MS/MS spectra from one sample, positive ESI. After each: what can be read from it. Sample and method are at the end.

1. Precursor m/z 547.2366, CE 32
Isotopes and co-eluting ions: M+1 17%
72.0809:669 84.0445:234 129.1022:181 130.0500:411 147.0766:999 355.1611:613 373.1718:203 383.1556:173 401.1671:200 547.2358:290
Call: Ion C21H35N6O11+, likely [M+H]+ of C21H34N6O11; structure open. Confidence 0.95. Retention 168 s.
Chance of each structure for C21H34N6O11 [M+H]+: 13% CC(C)C(NC(=O)CNC(=O)C(CC(=O)O)NC(=O)C(N)CCC(=O)O)C(=O)NC(CCC(N)=O)C(=O)O (in silico); 87% other
Annotated peaks: 72.0809 C4H10N+; 84.0445 C4H6NO+; 129.1022 C6H13N2O+; 130.0500 C5H8NO3+; 147.0766 C5H11N2O3+; 401.1671 C16H25N4O8+ (loss of C5H10N2O3); 547.2358 C21H35N6O11+ precursor

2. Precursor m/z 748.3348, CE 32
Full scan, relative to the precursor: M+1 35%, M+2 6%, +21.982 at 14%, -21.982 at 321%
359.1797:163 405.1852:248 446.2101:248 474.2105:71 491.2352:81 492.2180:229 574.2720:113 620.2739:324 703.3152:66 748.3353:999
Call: Ion C29H47N11NaO11+, likely [M+Na]+ of C29H47N11O11; structure open. This ion alone may not settle the call. Confidence 0.92. Retention 170 s.
Annotated peaks: 703.3152 C28H44N10NaO10+ (loss of CH3NO); 748.3353 C29H47N11NaO11+ precursor

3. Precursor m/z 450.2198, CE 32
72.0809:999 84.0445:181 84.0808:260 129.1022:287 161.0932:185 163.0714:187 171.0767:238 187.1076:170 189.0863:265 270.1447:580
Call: Ion C17H32N5O9+, likely [M+H]+ of C17H31N5O9; structure open. Likely class: Polypeptides. Confidence 0.99. Retention 176 s.
Annotated peaks: 72.0809 C4H10N+; 84.0445 C4H6NO+; 84.0808 C5H10N+; 129.1022 C6H13N2O+; 161.0932 C6H13N2O3+; 163.0714 C5H11N2O4+; 171.0767 C7H11N2O3+; 187.1076 C8H15N2O3+; 189.0863 C7H13N2O4+; 270.1447 C12H20N3O4+ (loss of C5H12N2O5)

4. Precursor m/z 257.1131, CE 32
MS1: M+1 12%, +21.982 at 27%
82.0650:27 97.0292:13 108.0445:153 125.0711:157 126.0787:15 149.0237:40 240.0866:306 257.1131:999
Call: Composition C11H17N2O5+; not identified further. Confidence 1.00. Retention 177 s.
Annotated peaks: 82.0650 C5H8N+ (loss of C6H9NO5); 97.0292 C5H5O2+ (loss of C6H12N2O3); 108.0445 C6H6NO+ (loss of C5H11NO4); 125.0711 C6H9N2O+ (loss of C5H8O4); 149.0237 C8H5O3+ (loss of C3H12N2O2); 240.0866 C11H14NO5+ (loss of NH3); 257.1131 C11H17N2O5+ precursor

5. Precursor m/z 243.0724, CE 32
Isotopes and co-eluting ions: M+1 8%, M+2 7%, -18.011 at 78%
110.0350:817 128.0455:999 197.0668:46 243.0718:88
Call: Composition C8H11N4O5+; not identified further. Likely class: Carboxylic acids and derivatives. Confidence 1.00. Retention 177 s.
Annotated peaks: 110.0350 C4H4N3O+ (loss of C4H7NO4); 128.0455 C4H6N3O2+ (loss of C4H5NO3); 197.0668 C7H9N4O3+ (loss of CH2O2); 243.0718 C8H11N4O5+ precursor

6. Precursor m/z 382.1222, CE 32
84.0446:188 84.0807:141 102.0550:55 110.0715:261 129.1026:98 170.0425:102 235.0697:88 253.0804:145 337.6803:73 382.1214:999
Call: Ion C14H21N3NaO8+, likely [M+Na]+ of C14H21N3O8; structure open. Confidence 0.93. Retention 177 s.
Chance of each structure for C14H21N3O8 [M+Na]+: 15% CC(O)C(NC(=O)C1CCC(=O)N1)C(=O)NC(CCC(=O)O)C(=O)O (in silico); 3% CC=C(NC(=O)C(NC=O)C(C)O)C(=O)NC(CCC(=O)O)C(=O)O (in silico); 82% other
Annotated peaks: 84.0446 C4H6NO+; 84.0807 C5H10N+; 102.0550 C4H8NO2+; 110.0715 C5H8N3+; 129.1026 C6H13N2O+; 170.0425 C5H9NNaO4+; 235.0697 C9H12N2NaO4+ (loss of C5H9NO4); 253.0804 C9H14N2NaO5+ (loss of C5H7NO3); 382.1214 C14H21N3NaO8+ precursor

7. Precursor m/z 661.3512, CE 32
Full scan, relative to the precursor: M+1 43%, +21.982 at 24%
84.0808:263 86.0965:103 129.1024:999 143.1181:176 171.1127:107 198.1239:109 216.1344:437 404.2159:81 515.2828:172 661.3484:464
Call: Ion C27H49N8O11+, likely [M+H]+ of C27H48N8O11; structure open. Confidence 0.99. Retention 177 s.
Annotated peaks: 84.0808 C5H10N+; 86.0965 C5H12N+; 129.1024 C6H13N2O+; 143.1181 C7H15N2O+; 171.1127 C8H15N2O2+; 198.1239 C9H16N3O2+; 216.1344 C9H18N3O3+; 515.2828 C22H39N6O8+ (loss of C5H10N2O3); 661.3484 C27H49N8O11+ precursor

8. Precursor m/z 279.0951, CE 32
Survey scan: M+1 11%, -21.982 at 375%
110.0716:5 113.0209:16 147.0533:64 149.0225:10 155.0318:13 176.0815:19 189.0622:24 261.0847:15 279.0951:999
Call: Ion C11H16N2NaO5+, likely [M+Na]+ of C11H16N2O5; structure open. Confidence 0.98. Retention 178 s.
Chance of each structure for C11H16N2O5 [M+Na]+: 34% 1-(beta-Ribofuranosyl)-1,4-dihydronicotinamide, NC(=O)C1=CN(C2OC(CO)C(O)C2O)C=CC1; 16% O=C(NC1OC(CO)C(O)C1O)C1C=NC=CC1; 12% NC(=O)C1(C2OC(CO)C(O)C2O)C=CC=CN1; 38% other
Annotated peaks: 113.0209 C3H6NaO3+ (loss of C8H10N2O2); 147.0533 C6H8N2NaO+ (loss of C5H8O4); 149.0225 C8H5O3+ (loss of C3H11N2NaO2); 155.0318 C5H8NaO4+ (loss of C6H8N2O); 261.0847 C11H14N2NaO4+ (loss of H2O); 279.0951 C11H16N2NaO5+ precursor

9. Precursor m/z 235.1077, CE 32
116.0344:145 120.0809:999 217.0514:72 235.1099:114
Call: Composition C12H15N2O3+; not identified further. Confidence 0.99. Retention 179 s.
Annotated peaks: 116.0344 C4H6NO3+ (loss of C8H9N); 120.0809 C8H10N+ (loss of C4H5NO3); 235.1099 C12H15N2O3+ precursor

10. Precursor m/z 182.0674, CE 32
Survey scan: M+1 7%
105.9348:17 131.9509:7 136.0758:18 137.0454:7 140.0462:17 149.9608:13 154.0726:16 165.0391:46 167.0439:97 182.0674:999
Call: Ion C6H8N5O2+, likely [M+H]+ of C6H7N5O2; structure open. Likely class: Imidazopyrimidines. Confidence 0.99. Retention 180 s.
Chance of each structure for C6H7N5O2 [M+H]+: 7% 2-imino-7-methyl-3H-purine-6,8-diol, Cn1c(=O)[nH]c2[nH]c(N)nc(=O)c21; 4% 2-amino-8-methoxy-1,7-dihydropurin-6-one, COc1nc2nc(N)[nH]c(=O)c2[nH]1; 89% other
Annotated peaks: 137.0454 C5H5N4O+ (loss of CH3NO); 140.0462 C5H6N3O2+ (loss of CH2N2); 154.0726 C5H8N5O+ (loss of CO); 167.0439 C5H5N5O2+•; 182.0674 C6H8N5O2+ precursor

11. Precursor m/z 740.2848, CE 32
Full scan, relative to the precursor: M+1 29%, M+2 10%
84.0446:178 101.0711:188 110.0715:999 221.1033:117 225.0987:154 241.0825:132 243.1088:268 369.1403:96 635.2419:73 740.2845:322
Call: Ion C29H42N9O14+, likely [M+H]+ of C29H41N9O14; structure open. Confidence 0.93. Retention 180 s.
Chance of each structure for C29H41N9O14 [M+H]+: 15% NC(=O)CCC(NC(=O)C(CCC(=O)O)NC(=O)C1CCC(=O)N1)C(=O)NC(CCC(=O)O)C(=O)NC(Cc1cnc[nH]1)C(=O)NC(CO)C(=O)O (in silico); 85% other
Annotated peaks: 84.0446 C4H6NO+; 101.0711 C4H9N2O+; 110.0715 C5H8N3+; 221.1033 C10H13N4O2+; 225.0987 C9H13N4O3+; 243.1088 C9H15N4O4+; 635.2419 C26H35N8O11+ (loss of C3H7NO3); 740.2845 C29H42N9O14+ precursor

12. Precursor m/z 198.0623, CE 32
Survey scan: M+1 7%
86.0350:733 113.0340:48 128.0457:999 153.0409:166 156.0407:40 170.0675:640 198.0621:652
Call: Ion C6H8N5O3+, likely [M+H]+ of C6H7N5O3; structure open. Confidence 0.95. Retention 181 s.
Chance of each structure for C6H7N5O3 [M+H]+: 8% CN1C(=O)NC(=O)C12N=C(N)NC2=O; 7% CN1C(=O)NC2=NNC=NC2(O)C1=O; 85% other
Annotated peaks: 113.0340 C4H5N2O2+ (loss of C2H3N3O); 128.0457 C4H6N3O2+ (loss of C2H2N2O); 153.0409 C5H5N4O2+ (loss of CH3NO); 156.0407 C5H6N3O3+ (loss of CH2N2); 170.0675 C5H8N5O2+ (loss of CO); 198.0621 C6H8N5O3+ precursor

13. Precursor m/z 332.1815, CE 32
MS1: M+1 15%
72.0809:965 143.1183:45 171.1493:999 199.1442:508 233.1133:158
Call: Ion C14H26N3O6+, likely [M+H]+ of C14H25N3O6; structure open. Confidence 1.00. Retention 181 s.
Chance of each structure for C14H25N3O6 [M+H]+: 48% Val-Val-Asp, CC(C)C(N)C(=O)NC(C(=O)NC(CC(=O)O)C(=O)O)C(C)C; 52% other
Annotated peaks: 72.0809 C4H10N+; 143.1183 C7H15N2O+ (loss of C7H11NO5); 171.1493 C9H19N2O+ (loss of C5H7NO5); 199.1442 C10H19N2O2+ (loss of C4H7NO4); 233.1133 C9H17N2O5+ (loss of C5H9NO)

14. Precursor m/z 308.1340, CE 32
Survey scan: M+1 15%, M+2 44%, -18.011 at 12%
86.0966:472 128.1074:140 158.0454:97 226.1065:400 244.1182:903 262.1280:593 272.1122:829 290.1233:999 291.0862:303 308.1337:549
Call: Ion C12H22NO8+, likely [M+H]+ of C12H21NO8; structure open. Likely class: Carboxylic acids and derivatives. Confidence 0.96. Retention 182 s.
Chance of each structure for C12H21NO8 [M+H]+: 10% CC(C)CC(NC(=O)C1OC(O)C(O)C(O)C1O)C(=O)O (in silico); 90% other
Annotated peaks: 86.0966 C5H12N+; 128.1074 C7H14NO+ (loss of C5H8O7); 158.0454 C6H8NO4+ (loss of C6H14O4); 244.1182 C11H18NO5+ (loss of CH2O2 + H2O); 262.1280 C11H20NO6+ (loss of CH2O2); 272.1122 C12H18NO6+ (loss of 2 H2O); 290.1233 C12H20NO7+ (loss of H2O); 308.1337 C12H22NO8+ precursor

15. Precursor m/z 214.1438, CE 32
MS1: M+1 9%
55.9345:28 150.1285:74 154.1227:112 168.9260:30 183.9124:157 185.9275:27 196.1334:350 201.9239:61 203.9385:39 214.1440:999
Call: Ion C11H20NO3+, likely [M+H]+ of C11H19NO3; structure open. Confidence 0.92. Retention 183 s.
Annotated peaks: 150.1285 C10H16N+ (loss of CH2O2 + H2O); 154.1227 C9H16NO+ (loss of C2H4O2); 196.1334 C11H18NO2+ (loss of H2O); 214.1440 C11H20NO3+ precursor

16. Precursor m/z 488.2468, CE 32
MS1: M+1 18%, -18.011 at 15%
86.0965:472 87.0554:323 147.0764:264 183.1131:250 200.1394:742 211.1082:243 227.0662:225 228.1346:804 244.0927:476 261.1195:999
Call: Ion C19H34N7O8+, likely [M+H]+ of C19H33N7O8; structure open. Likely class: Polypeptides. Confidence 1.00. Retention 183 s.
Chance of each structure for C19H33N7O8 [M+H]+: 8% CC(C)CC(NC(=O)C(N)CC(N)=O)C(=O)NC(CC(N)=O)C(=O)NC(CCC(N)=O)C(=O)O (in silico); 3% CCC(C)C(NC(=O)C(N)CC(N)=O)C(=O)NC(CC(N)=O)C(=O)NC(CCC(N)=O)C(=O)O (in silico); 89% other
Annotated peaks: 86.0965 C5H12N+; 87.0554 C3H7N2O+; 147.0764 C5H11N2O3+; 183.1131 C9H15N2O2+; 200.1394 C9H18N3O2+; 211.1082 C10H15N2O3+; 227.0662 C9H11N2O5+; 228.1346 C10H18N3O3+; 244.0927 C9H14N3O5+; 261.1195 C9H17N4O5+

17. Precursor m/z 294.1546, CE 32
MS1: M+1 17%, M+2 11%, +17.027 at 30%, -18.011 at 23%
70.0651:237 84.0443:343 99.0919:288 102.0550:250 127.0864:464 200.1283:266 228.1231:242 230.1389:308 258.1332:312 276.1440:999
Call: Ion C12H24NO7+, likely [M+H]+ of C12H23NO7; structure open. Confidence 0.94. Retention 184 s.
Chance of each structure for C12H23NO7 [M+H]+: 22% CC(C)CC(NC(C=O)C(O)C(O)C(O)CO)C(=O)O; 9% CCC(C)C(NC(C=O)C(O)C(O)C(O)CO)C(=O)O (in silico); 69% other
Annotated peaks: 70.0651 C4H8N+; 84.0443 C4H6NO+; 102.0550 C4H8NO2+ (loss of C8H16O5); 200.1283 C10H18NO3+ (loss of C2H6O4); 228.1231 C11H18NO4+ (loss of CH6O3); 230.1389 C11H20NO4+ (loss of CH2O2 + H2O); 258.1332 C12H20NO5+ (loss of 2 H2O); 276.1440 C12H22NO6+ (loss of H2O)

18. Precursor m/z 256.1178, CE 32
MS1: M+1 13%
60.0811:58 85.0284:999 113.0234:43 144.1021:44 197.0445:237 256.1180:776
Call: Composition C12H18NO5+; not identified further. Confidence 0.99. Retention 188 s.
Annotated peaks: 60.0811 C3H10N+ (loss of C9H8O5); 85.0284 C4H5O2+ (loss of C8H13NO3); 113.0234 C5H5O3+ (loss of C7H13NO2); 144.1021 C7H14NO2+ (loss of C5H4O3); 197.0445 C9H9O5+ (loss of C3H9N); 256.1180 C12H18NO5+ precursor

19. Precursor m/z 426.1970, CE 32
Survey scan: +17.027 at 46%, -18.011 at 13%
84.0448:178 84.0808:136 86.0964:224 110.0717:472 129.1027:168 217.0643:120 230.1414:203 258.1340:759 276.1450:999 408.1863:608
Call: Ion C17H32NO11+, likely [M+H]+ of C17H31NO11; structure open. Confidence 0.94. Retention 190 s.
Annotated peaks: 84.0448 C4H6NO+; 84.0808 C5H10N+; 86.0964 C5H12N+; 217.0643 C16H9O+; 258.1340 C12H20NO5+ (loss of C5H12O6); 276.1450 C12H22NO6+ (loss of C5H10O5); 408.1863 C17H30NO10+ (loss of H2O)

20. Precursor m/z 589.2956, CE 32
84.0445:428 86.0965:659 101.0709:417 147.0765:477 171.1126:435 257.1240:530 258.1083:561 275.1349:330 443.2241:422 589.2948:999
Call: Ion C23H41N8O10+, likely [M+H]+ of C23H40N8O10; structure open. Confidence 0.99. Retention 192 s.
Annotated peaks: 84.0445 C4H6NO+; 86.0965 C5H12N+; 101.0709 C4H9N2O+; 147.0765 C5H11N2O3+; 171.1126 C8H15N2O2+; 258.1083 C10H16N3O5+; 275.1349 C10H19N4O5+; 443.2241 C18H31N6O7+ (loss of C5H10N2O3); 589.2948 C23H41N8O10+ precursor

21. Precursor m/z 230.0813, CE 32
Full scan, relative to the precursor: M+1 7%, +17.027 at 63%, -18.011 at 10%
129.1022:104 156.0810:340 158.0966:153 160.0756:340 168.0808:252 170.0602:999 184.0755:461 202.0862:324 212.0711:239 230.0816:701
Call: Level 4: C13H12NO3+. Retention 192 s.
Annotated peaks: 156.0810 C11H10N+ (loss of C2H2O3); 158.0966 C11H12N+ (loss of C2O3); 160.0756 C10H10NO+ (loss of C3H2O2); 168.0808 C12H10N+ (loss of CH2O3); 170.0602 C11H8NO+ (loss of C2H4O2); 184.0755 C12H10NO+ (loss of CH2O2); 202.0862 C12H12NO2+ (loss of CO); 212.0711 C13H10NO2+ (loss of H2O); 230.0816 C13H12NO3+ precursor

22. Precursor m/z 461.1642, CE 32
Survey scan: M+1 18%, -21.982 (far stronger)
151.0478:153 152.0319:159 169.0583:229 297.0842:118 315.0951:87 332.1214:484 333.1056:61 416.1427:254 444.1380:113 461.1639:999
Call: Ion C19H26N4NaO8+, likely [M+Na]+ of C19H26N4O8; structure open. Confidence 1.00. Retention 201 s.
Chance of each structure for C19H26N4O8 [M+Na]+: 11% NC(=O)CCC(NC(=O)C(Cc1ccc(O)cc1)NC(=O)CCC(N)C(=O)O)C(=O)O (in silico); 5% Glu-Tyr-Gln, NC(=O)CCC(NC(=O)C(Cc1ccc(O)cc1)NC(=O)C(N)CCC(=O)O)C(=O)O; 84% other
Annotated peaks: 151.0478 C5H8N2NaO2+; 152.0319 C5H7NNaO3+; 169.0583 C5H10N2NaO3+; 315.0951 C14H16N2NaO5+ (loss of C5H10N2O3); 332.1214 C14H19N3NaO5+ (loss of C5H7NO3); 333.1056 C14H18N2NaO6+ (loss of C5H8N2O2); 416.1427 C18H23N3NaO7+ (loss of CH3NO); 444.1380 C19H23N3NaO8+ (loss of NH3); 461.1639 C19H26N4NaO8+ precursor

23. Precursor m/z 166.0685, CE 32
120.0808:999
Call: Composition C9H12NS+; not identified further. Confidence 0.99. Retention 203 s.
Annotated peaks: 120.0808 C8H10N+ (loss of CH2S)

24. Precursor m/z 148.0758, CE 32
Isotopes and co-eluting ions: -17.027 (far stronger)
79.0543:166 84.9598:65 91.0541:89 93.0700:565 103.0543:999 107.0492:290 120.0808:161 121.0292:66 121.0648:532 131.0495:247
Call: Composition C9H10NO+; not identified further. Confidence 1.00. Retention 204 s.
Annotated peaks: 79.0543 C6H7+ (loss of C3H3NO); 91.0541 C7H7+ (loss of C2H3NO); 93.0700 C7H9+ (loss of C2HNO); 103.0543 C8H7+ (loss of CH3NO); 107.0492 C7H7O+ (loss of C2H3N); 120.0808 C8H10N+ (loss of CO); 121.0648 C8H9O+ (loss of HCN); 131.0495 C9H7O+ (loss of NH3)

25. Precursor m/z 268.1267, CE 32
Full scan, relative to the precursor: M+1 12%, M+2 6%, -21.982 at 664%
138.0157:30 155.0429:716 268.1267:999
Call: Ion C10H19N3NaO4+, likely [M+Na]+ of C10H19N3O4; structure open. Likely class: Carboxylic acids and derivatives. Confidence 0.98. Retention 207 s.
Annotated peaks: 138.0157 C4H5NNaO3+ (loss of C6H14N2O); 155.0429 C4H8N2NaO3+ (loss of C6H11NO); 268.1267 C10H19N3NaO4+ precursor

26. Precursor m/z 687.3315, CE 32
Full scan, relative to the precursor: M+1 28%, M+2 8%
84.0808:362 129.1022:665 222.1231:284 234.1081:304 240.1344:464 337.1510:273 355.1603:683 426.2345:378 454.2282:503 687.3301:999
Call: Composition C28H47N8O12+; not identified further. Confidence 0.91. Retention 212 s.
Annotated peaks: 84.0808 C5H10N+; 129.1022 C6H13N2O+; 222.1231 C11H16N3O2+; 234.1081 C8H16N3O5+; 240.1344 C11H18N3O3+; 337.1510 C15H21N4O5+; 454.2282 C19H36NO11+; 687.3301 C28H47N8O12+ precursor

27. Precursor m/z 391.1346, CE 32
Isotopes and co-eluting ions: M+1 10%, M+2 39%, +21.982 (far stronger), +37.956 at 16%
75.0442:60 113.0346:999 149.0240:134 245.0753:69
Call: Ion C15H23N2O10+, likely [M+H]+ of C15H22N2O10; structure open. Confidence 0.96. Retention 214 s.
Annotated peaks: 75.0442 C3H7O2+; 113.0346 C4H5N2O2+; 149.0240 C8H5O3+

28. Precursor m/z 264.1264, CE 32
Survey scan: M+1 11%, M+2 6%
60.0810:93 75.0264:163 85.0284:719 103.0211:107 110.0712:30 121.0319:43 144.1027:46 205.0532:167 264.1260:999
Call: Composition C11H22NO4S+; not identified further. Likely class: Fatty Acyls. Confidence 0.97. Retention 218 s.
Annotated peaks: 60.0810 C3H10N+; 75.0264 C3H7S+ (loss of C8H15NO4); 85.0284 C4H5O2+ (loss of C7H17NO2S); 103.0211 C4H7OS+ (loss of C7H15NO3); 121.0319 C4H9O2S+ (loss of C7H13NO2); 144.1027 C7H14NO2+ (loss of C4H8O2S); 205.0532 C8H13O4S+ (loss of C3H9N); 264.1260 C11H22NO4S+ precursor

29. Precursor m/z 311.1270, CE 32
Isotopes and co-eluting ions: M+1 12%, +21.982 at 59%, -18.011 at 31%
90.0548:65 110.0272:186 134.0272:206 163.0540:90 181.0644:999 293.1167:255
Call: Ion C11H23N2O6S+, likely [M+H]+ of C11H22N2O6S; structure open. Confidence 0.99. Retention 219 s.
Chance of each structure for C11H22N2O6S [M+H]+: 20% CC(C)(CO)C(O)C(=O)NCCC(=O)NCCS(=O)O (in silico); 80% other
Annotated peaks: 90.0548 C3H8NO2+; 110.0272 C2H8NO2S+; 134.0272 C4H8NO2S+ (loss of C7H15NO4); 163.0540 C5H11N2O2S+ (loss of C6H12O4); 181.0644 C5H13N2O3S+ (loss of C6H10O3); 293.1167 C11H21N2O5S+ (loss of H2O)

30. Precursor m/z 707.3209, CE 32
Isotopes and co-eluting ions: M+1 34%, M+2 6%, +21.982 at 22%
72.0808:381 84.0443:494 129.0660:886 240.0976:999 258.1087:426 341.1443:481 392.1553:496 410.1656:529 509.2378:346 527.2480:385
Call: Ion C27H47N8O14+, likely [M+H]+ of C27H46N8O14; structure open. Confidence 0.94. Retention 222 s.
Annotated peaks: 72.0808 C4H10N+; 84.0443 C4H6NO+; 129.0660 C5H9N2O2+; 240.0976 C10H14N3O4+; 258.1087 C10H16N3O5+; 341.1443 C13H25O10+; 410.1656 C16H28NO11+

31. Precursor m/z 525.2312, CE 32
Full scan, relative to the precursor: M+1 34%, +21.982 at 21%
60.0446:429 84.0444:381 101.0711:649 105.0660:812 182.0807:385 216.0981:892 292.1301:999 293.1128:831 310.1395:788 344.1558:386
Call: Ion C22H33N6O9+, likely [M+H]+ of C22H32N6O9; structure open. Likely class: Polypeptides. Confidence 0.99. Retention 222 s.
Chance of each structure for C22H32N6O9 [M+H]+: 21% NC(=O)CCC(NC(=O)C(N)CO)C(=O)NC(CCC(N)=O)C(=O)NC(Cc1ccc(O)cc1)C(=O)O (in silico); 79% other
Annotated peaks: 60.0446 C2H6NO+; 84.0444 C4H6NO+; 101.0711 C4H9N2O+; 105.0660 C3H9N2O2+; 182.0807 C9H12NO3+; 216.0981 C8H14N3O4+; 292.1301 C14H18N3O4+; 293.1128 C14H17N2O5+; 310.1395 C14H20N3O5+; 344.1558 C13H22N5O6+ (loss of C9H11NO3)

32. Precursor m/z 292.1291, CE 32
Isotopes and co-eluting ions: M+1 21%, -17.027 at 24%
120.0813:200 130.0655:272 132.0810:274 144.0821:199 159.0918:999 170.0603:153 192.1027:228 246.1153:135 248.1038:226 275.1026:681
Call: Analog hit: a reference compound | CC(C)(NC(=O)C(N)Cc1c[nH]c2ccccc12)C(=O)O | [M+H]+ | delta +1.9793 | +O -CH2. Likely C14H17N3O4, observed as [M+H]+. Treat the relationship as a lead only. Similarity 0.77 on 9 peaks. Possibly an in-source product of scan 31. Retention 222 s.
Annotated peaks: 130.0655 C9H8N+ (loss of C5H10N2O4); 132.0810 C9H10N+ (loss of C5H8N2O4); 159.0918 C10H11N2+ (loss of C4H7NO4); 170.0603 C11H8NO+ (loss of C3H10N2O3); 275.1026 C14H15N2O4+ (loss of NH3)

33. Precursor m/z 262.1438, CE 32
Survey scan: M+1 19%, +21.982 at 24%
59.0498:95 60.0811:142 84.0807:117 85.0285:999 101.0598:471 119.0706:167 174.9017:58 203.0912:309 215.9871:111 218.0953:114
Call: Composition C15H20NO3+; not identified further. Confidence 0.94. Retention 223 s.
Annotated peaks: 59.0498 C3H7O+; 60.0811 C3H10N+; 84.0807 C5H10N+ (loss of C10H10O3); 85.0285 C4H5O2+ (loss of C11H15NO); 101.0598 C5H9O2+ (loss of C10H11NO); 119.0706 C5H11O3+ (loss of C10H9N)

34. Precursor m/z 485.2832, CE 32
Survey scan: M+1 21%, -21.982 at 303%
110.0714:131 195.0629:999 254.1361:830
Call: Composition C22H42N2NaO8+; not identified further. Likely class: Fatty Acyls. Confidence 0.97. Retention 225 s.
Annotated peaks: 195.0629 C8H12NaO4+; 254.1361 C11H21NNaO4+

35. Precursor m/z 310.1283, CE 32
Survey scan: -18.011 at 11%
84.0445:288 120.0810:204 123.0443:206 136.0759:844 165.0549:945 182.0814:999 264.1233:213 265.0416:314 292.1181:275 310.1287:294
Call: Composition C15H20NO6+; not identified further. Confidence 0.99. Retention 228 s.
Annotated peaks: 84.0445 C4H6NO+; 120.0810 C8H10N+ (loss of C7H10O6); 123.0443 C7H7O2+ (loss of C8H13NO4); 136.0759 C8H10NO+ (loss of C7H10O5); 165.0549 C9H9O3+ (loss of C6H11NO3); 182.0814 C9H12NO3+ (loss of C6H8O3); 264.1233 C14H18NO4+ (loss of CH2O2); 292.1181 C15H18NO5+ (loss of H2O); 310.1287 C15H20NO6+ precursor

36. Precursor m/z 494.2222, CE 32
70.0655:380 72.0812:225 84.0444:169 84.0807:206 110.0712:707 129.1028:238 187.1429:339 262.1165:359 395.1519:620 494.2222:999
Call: Ion C20H33N5NaO8+, likely [M+Na]+ of C20H33N5O8; structure open. Confidence 0.97. Retention 231 s.
Chance of each structure for C20H33N5O8 [M+Na]+: 13% CC(C)C(NC(=O)C(CC(=O)O)NC(=O)C(CCCCN)NC(=O)C1CCC(=O)N1)C(=O)O (in silico); 87% other
Annotated peaks: 70.0655 C4H8N+; 72.0812 C4H10N+; 84.0444 C4H6NO+; 84.0807 C5H10N+; 110.0712 C5H8N3+; 129.1028 C6H13N2O+; 262.1165 C11H17N3NaO3+; 494.2222 C20H33N5NaO8+ precursor

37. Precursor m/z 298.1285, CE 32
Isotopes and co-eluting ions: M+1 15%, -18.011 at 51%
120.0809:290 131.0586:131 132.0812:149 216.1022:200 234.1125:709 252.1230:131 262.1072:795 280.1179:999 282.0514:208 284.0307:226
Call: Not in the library, but it fragments like a known compound (O=CC(NC(Cc1ccccc1)C(=O)O)C(O)C(O)C(O)CO) offset by -30.0106 = -CH2O. Likely C14H19NO6, observed as [M+H]+. The scaffold is a hypothesis. Retention 234 s.
Annotated peaks: 120.0809 C8H10N+ (loss of C6H10O6); 132.0812 C9H10N+ (loss of C5H10O6); 216.1022 C13H14NO2+ (loss of CH6O4); 234.1125 C13H16NO3+ (loss of CH2O2 + H2O); 252.1230 C13H18NO4+ (loss of CH2O2); 262.1072 C14H16NO4+ (loss of 2 H2O); 280.1179 C14H18NO5+ (loss of H2O)

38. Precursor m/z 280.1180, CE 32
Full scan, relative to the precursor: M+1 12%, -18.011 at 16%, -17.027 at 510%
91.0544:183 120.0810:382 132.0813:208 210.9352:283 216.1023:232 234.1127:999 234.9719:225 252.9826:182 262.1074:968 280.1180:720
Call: Composition C14H18NO5+; not identified further. Likely class: Carboxylic acids and derivatives. Confidence 0.99. Retention 234 s.
Annotated peaks: 91.0544 C7H7+ (loss of C7H11NO5); 120.0810 C8H10N+ (loss of C6H8O5); 132.0813 C9H10N+ (loss of C5H8O5); 216.1023 C13H14NO2+ (loss of CH2O2 + H2O); 234.1127 C13H16NO3+ (loss of CH2O2); 262.1074 C14H16NO4+ (loss of H2O); 280.1180 C14H18NO5+ precursor

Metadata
Sample origin: Homo sapiens
Mass spectrometer: Thermo Q Exactive HF-X Orbitrap
Sample: birth outcome: Not-live birth; material: seminal plasma; clinical group: normal semen quality; seminal quality: NSQ; chromatography: Reversed phase; Acquity UPLC HSS T3 C18 (100 x 2.1mm, 1.8um)
Data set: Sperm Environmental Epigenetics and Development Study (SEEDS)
